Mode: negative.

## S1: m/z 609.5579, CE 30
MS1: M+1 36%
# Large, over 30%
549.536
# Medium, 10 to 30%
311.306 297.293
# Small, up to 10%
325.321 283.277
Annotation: Ion formula C37H73N2O4-; adduct and structure open. Class: Fatty Acyls. Confidence 1.00. Elutes at 6.0 min.
Peak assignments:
- 311.306 C19H39N2O-
- 549.536 C35H69N2O2- (loss of C2H4O2)

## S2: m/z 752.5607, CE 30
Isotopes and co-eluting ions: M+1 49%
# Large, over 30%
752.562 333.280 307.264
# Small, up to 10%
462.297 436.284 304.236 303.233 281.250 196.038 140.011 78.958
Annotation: Ion C43H79NO7P-, likely [M-H]- of C43H80NO7P; structure open. Class: Glycerophospholipids. Confidence 0.94. Elutes at 6.0 min.
Peak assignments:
- 196.038 C5H11NO5P-
- 303.233 C20H31O2-
- 307.264 C20H35O2-
- 333.280 C22H37O2-
- 436.284 C21H43NO6P-
- 752.562 precursor

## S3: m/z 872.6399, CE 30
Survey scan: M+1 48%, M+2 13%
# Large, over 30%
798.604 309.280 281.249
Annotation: Head-group and chain ions give phosphatidylcholine: PC 18:1_20:1, C46H88NO8P, [M+CH3COO]-. Elutes at 6.0 min.
Peak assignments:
- 281.249 C18H33O2-
- 309.280 C20H37O2-
- 798.604 C45H85NO8P- (loss of C3H6O2)

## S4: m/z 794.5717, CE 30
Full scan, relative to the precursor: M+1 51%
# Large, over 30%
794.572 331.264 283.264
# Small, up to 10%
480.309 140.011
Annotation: Fragments are those of a phosphatidylethanolamine. Mass fits PE 18:0_22:4, C45H82NO8P, as [M-H]-. Elutes at 6.0 min.
Peak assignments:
- 283.264 C18H35O2-
- 331.264 C22H35O2-
- 480.309 C23H47NO7P-
- 794.572 precursor

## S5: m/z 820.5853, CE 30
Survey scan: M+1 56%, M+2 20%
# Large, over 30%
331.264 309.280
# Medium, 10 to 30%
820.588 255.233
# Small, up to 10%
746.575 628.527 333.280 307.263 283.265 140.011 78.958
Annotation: [M-H]- of PE 20:1_22:4, C47H84NO8P (rule-based lipid annotation). Elutes at 6.1 min.
Peak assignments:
- 140.011 C2H7NO4P-
- 255.233 C16H31O2-
- 309.280 C20H37O2-
- 331.264 C22H35O2-
- 333.280 C22H37O2-
- 820.588 precursor

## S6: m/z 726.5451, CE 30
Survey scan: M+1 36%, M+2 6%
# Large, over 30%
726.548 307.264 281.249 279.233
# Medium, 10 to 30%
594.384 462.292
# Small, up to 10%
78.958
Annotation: Ion C41H77NO7P-, likely [M-H]- of C41H78NO7P; structure open. Class: Glycerophospholipids. Confidence 0.98. Elutes at 6.1 min.
Peak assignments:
- 279.233 C18H31O2-
- 281.249 C18H33O2-
- 307.264 C20H35O2-
- 726.548 precursor

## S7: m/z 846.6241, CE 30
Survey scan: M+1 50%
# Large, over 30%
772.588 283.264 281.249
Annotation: Level 3: PC 18:0_18:1 | C44H86NO8P | [M+CH3COO]-. Chain lengths come from the fragments; sn-positions and double-bond positions are open. Elutes at 6.1 min.
Peak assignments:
- 281.249 C18H33O2-
- 283.264 C18H35O2-
- 772.588 C43H83NO8P- (loss of C3H6O2)

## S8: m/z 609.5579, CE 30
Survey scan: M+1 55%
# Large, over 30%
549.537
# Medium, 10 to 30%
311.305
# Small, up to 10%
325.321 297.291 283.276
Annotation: Ion formula C37H73N2O4-; adduct and structure open. Class: Fatty Acyls. Confidence 1.00. Elutes at 6.1 min.
Peak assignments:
- 283.276 C17H35N2O-
- 297.291 C18H37N2O-
- 549.537 C35H69N2O2- (loss of C2H4O2)

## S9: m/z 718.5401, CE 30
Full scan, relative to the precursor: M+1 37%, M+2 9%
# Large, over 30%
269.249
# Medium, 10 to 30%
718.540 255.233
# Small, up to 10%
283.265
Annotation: Level 3: PE 17:0_17:0 | C39H78NO8P | [M-H]-. The spectrum gives chain length, not branching or attachment site. Elutes at 6.1 min.
Peak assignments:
- 255.233 C16H31O2-
- 269.249 C17H33O2-
- 283.265 C18H35O2-
- 718.540 precursor

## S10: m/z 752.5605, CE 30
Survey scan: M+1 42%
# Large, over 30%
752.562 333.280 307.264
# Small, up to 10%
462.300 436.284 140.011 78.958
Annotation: Ion C43H79NO7P-, likely [M-H]- of C43H80NO7P; structure open. Class: Glycerophospholipids. Confidence 0.96. Elutes at 6.1 min.
Peak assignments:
- 140.011 C2H7NO4P-
- 307.264 C20H35O2-
- 333.280 C22H37O2-
- 436.284 C21H43NO6P-
- 462.300 C23H45NO6P-
- 752.562 precursor

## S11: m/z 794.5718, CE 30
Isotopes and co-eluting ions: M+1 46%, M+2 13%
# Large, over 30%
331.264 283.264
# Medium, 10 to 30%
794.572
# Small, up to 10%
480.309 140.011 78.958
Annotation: Lipid: PE 18:0_22:4 (C45H82NO8P, [M-H]-). Elutes at 6.1 min.
Peak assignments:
- 140.011 C2H7NO4P-
- 283.264 C18H35O2-
- 331.264 C22H35O2-
- 480.309 C23H47NO7P-
- 794.572 precursor

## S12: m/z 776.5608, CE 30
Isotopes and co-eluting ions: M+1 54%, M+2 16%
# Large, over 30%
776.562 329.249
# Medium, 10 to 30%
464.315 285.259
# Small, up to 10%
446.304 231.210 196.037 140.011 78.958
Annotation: Ion C45H79NO7P-, likely [M-H]- of C45H80NO7P; structure open. Class: Glycerophospholipids. Confidence 1.00. Elutes at 6.1 min.
Peak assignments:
- 140.011 C2H7NO4P-
- 196.037 C5H11NO5P-
- 285.259 C21H33-
- 329.249 C22H33O2-
- 446.304 C23H45NO5P-
- 464.315 C23H47NO6P-
- 776.562 precursor

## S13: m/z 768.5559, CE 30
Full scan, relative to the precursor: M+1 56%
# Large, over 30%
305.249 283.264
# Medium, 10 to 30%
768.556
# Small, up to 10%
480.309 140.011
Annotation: Fragments are those of a phosphatidylethanolamine. Mass fits PE 18:0_20:3, C43H80NO8P, as [M-H]-. Double-bond positions are not determined. Elutes at 6.1 min.
Peak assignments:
- 140.011 C2H7NO4P-
- 283.264 C18H35O2-
- 305.249 C20H33O2-
- 480.309 C23H47NO7P-
- 768.556 precursor

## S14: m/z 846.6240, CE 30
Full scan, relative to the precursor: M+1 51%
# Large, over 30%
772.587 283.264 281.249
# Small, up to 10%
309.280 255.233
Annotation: Head-group and chain ions give phosphatidylcholine: PC 18:0_18:1, C44H86NO8P, [M+CH3COO]-. Chain lengths come from the fragments; sn-positions and double-bond positions are open. Elutes at 6.1 min.
Peak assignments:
- 255.233 C16H31O2-
- 281.249 C18H33O2-
- 283.264 C18H35O2-
- 309.280 C20H37O2-
- 772.587 C43H83NO8P- (loss of C3H6O2)

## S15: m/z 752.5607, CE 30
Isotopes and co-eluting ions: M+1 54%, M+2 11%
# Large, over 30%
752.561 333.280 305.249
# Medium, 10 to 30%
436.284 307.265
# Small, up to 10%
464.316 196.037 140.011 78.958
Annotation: Ion C43H79NO7P-, likely [M-H]- of C43H80NO7P; structure open. Class: Glycerophospholipids. Confidence 0.97. Elutes at 6.1 min.
Peak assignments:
- 196.037 C5H11NO5P-
- 305.249 C20H33O2-
- 307.265 C20H35O2-
- 333.280 C22H37O2-
- 436.284 C21H43NO6P-
- 464.316 C23H47NO6P-
- 752.561 precursor

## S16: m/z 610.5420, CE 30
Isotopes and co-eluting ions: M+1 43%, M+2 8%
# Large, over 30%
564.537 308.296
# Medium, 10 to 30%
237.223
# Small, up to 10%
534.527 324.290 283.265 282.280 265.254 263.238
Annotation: Ion formula C37H72NO5-; adduct and structure open. Class: Sphingolipids. Confidence 1.00. Elutes at 6.1 min.
Peak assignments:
- 237.223 C16H29O-
- 263.238 C18H31O-
- 265.254 C18H33O-
- 282.280 C18H36NO-
- 283.265 C18H35O2-
- 308.296 C20H38NO-
- 324.290 C20H38NO2-
- 564.537 C36H70NO3- (loss of CH2O2)

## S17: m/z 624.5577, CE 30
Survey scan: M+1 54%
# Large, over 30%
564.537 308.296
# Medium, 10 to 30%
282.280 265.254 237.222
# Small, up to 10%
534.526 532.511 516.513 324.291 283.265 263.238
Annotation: Ion C38H74NO5-, likely [M+CH3COO]- of C36H71NO3; structure open. Class: Sphingolipids. Confidence 1.00. Elutes at 6.1 min.
Peak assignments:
- 237.222 C16H29O-
- 263.238 C18H31O-
- 265.254 C18H33O-
- 282.280 C18H36NO-
- 283.265 C18H35O2-
- 308.296 C20H38NO-
- 324.291 C20H38NO2-
- 532.511 C35H66NO2- (loss of C3H8O3)
- 534.526 C35H68NO2- (loss of C3H6O3)
- 564.537 C36H70NO3- (loss of C2H4O2)

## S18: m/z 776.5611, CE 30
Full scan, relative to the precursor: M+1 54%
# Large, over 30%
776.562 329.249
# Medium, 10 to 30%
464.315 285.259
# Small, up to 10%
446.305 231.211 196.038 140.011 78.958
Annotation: Ion C45H79NO7P-, likely [M-H]- of C45H80NO7P; structure open. Class: Glycerophospholipids. Confidence 1.00. Elutes at 6.1 min.
Peak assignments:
- 196.038 C5H11NO5P-
- 231.211 C17H27-
- 285.259 C21H33-
- 329.249 C22H33O2-
- 446.305 C23H45NO5P-
- 464.315 C23H47NO6P-
- 776.562 precursor

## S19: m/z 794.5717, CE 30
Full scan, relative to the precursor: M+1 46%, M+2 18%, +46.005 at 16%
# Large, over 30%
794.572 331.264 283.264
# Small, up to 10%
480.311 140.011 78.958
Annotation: Lipid: PE 18:0_22:4 (C45H82NO8P, [M-H]-). Elutes at 6.1 min.
Peak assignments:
- 283.264 C18H35O2-
- 331.264 C22H35O2-
- 480.311 C23H47NO7P-
- 794.572 precursor

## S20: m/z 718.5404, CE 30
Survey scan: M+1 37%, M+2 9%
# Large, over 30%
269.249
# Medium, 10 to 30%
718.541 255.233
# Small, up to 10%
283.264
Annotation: phosphatidylethanolamine; PE 17:0_17:0; C39H78NO8P; [M-H]-. Elutes at 6.1 min.
Peak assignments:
- 255.233 C16H31O2-
- 269.249 C17H33O2-
- 283.264 C18H35O2-
- 718.541 precursor

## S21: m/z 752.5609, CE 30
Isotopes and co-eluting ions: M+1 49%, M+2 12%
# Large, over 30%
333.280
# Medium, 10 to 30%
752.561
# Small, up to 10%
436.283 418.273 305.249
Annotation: Ion C43H79NO7P-, likely [M-H]- of C43H80NO7P; structure open. Class: Glycerophospholipids. Confidence 0.99. Elutes at 6.2 min.
Peak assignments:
- 305.249 C20H33O2-
- 333.280 C22H37O2-
- 418.273 C21H41NO5P-
- 436.283 C21H43NO6P-
- 752.561 precursor

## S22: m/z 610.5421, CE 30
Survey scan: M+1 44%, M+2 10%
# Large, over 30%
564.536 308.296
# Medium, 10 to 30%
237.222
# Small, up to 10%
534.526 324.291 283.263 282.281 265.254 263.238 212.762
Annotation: Ion formula C37H72NO5-; adduct and structure open. Class: Sphingolipids. Confidence 1.00. Elutes at 6.2 min.
Peak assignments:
- 237.222 C16H29O-
- 263.238 C18H31O-
- 265.254 C18H33O-
- 308.296 C20H38NO-
- 324.291 C20H38NO2-
- 534.526 C35H68NO2- (loss of C2H4O3)
- 564.536 C36H70NO3- (loss of CH2O2)

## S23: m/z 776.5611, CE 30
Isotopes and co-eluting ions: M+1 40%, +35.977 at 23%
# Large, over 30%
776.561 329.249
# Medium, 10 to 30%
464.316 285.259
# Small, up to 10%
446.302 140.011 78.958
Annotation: Ion C45H79NO7P-, likely [M-H]- of C45H80NO7P; structure open. Class: Glycerophospholipids. Confidence 1.00. Elutes at 6.2 min.
Peak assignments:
- 140.011 C2H7NO4P-
- 285.259 C21H33-
- 329.249 C22H33O2-
- 464.316 C23H47NO6P-
- 776.561 precursor

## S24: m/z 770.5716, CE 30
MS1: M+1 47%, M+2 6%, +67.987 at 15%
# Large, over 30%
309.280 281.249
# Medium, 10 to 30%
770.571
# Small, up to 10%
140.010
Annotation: Head-group and chain ions give phosphatidylethanolamine: PE 18:1_20:1, C43H82NO8P, [M-H]-. Elutes at 6.2 min.
Peak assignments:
- 281.249 C18H33O2-
- 309.280 C20H37O2-
- 770.571 precursor

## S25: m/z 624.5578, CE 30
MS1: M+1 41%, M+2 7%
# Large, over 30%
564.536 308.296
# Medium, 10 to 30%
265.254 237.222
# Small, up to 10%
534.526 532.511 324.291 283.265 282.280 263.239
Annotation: Ion C38H74NO5-, likely [M+CH3COO]- of C36H71NO3; structure open. Class: Sphingolipids. Confidence 1.00. Elutes at 6.2 min.
Peak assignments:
- 237.222 C16H29O-
- 263.239 C18H31O-
- 265.254 C18H33O-
- 282.280 C18H36NO-
- 283.265 C18H35O2-
- 308.296 C20H38NO-
- 324.291 C20H38NO2-
- 534.526 C35H68NO2- (loss of C3H6O3)
- 564.536 C36H70NO3- (loss of C2H4O2)

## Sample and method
Species: Homo sapiens
MS platform: Thermo Q Exactive HF hybrid Orbitrap
Study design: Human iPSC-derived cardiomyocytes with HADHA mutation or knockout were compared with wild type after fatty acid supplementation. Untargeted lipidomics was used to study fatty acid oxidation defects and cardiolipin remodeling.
Sample metadata: mass range: lowmz; treatment: fatty acid supplementation; method: reversed phase C18, negative mode; time: 12 days; material: iPSC-derived cardiomyocytes; genotype: HADHA mutant
Data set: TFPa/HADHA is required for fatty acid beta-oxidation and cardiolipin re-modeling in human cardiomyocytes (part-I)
